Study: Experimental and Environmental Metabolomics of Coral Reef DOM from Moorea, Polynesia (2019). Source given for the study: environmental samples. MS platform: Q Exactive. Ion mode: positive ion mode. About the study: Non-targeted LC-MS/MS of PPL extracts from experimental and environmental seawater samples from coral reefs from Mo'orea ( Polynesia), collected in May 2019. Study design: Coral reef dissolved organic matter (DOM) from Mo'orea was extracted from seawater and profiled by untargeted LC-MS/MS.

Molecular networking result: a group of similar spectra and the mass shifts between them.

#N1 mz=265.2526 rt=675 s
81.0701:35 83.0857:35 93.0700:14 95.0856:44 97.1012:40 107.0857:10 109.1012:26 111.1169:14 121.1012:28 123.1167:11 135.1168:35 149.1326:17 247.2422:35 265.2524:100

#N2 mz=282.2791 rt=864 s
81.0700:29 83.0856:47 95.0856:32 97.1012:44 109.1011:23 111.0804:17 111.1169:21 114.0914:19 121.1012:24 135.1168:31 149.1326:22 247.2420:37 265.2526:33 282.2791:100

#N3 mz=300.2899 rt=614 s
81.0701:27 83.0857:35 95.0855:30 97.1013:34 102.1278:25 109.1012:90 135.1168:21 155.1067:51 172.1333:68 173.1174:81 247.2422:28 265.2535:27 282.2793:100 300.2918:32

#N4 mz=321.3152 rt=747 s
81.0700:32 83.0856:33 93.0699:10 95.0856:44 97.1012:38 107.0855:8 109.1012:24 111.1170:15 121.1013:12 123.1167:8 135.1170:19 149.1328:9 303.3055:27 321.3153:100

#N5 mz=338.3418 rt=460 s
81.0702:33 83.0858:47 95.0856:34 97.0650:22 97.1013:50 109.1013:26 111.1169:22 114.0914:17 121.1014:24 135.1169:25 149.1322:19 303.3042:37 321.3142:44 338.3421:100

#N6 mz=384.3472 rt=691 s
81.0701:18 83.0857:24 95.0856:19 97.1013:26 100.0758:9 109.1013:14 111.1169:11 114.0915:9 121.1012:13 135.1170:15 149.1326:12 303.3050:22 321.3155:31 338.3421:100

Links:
N5 vs N2: delta m/z 56.0627, +C4H8
N2 vs N1: delta m/z 17.0265, +H3N
N3 vs N2: delta m/z 18.0107, +H2O
N5 vs N4: delta m/z 17.0266, +H3N
N6 vs N5: delta m/z 46.0054, +CH2O2

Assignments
N2: [M+H]+ of FA 18:1 amide, C18H35NO; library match, given at the level the spectrum supports.
N5: Likely formula C22H43NO ([M+H]+, ion C22H44NO+). Estimated probability 0.94.
N1: The ion is C18H33O+. Likely class: Fatty Acyls. Estimated probability 1.00.
N3: The ion is C18H38NO2+.
N4: The ion is C22H41O+. May be an in-source fragment.
N6: Likely formula C23H45NO3 ([M+H]+, ion C23H46NO3+). Estimated probability 0.98.
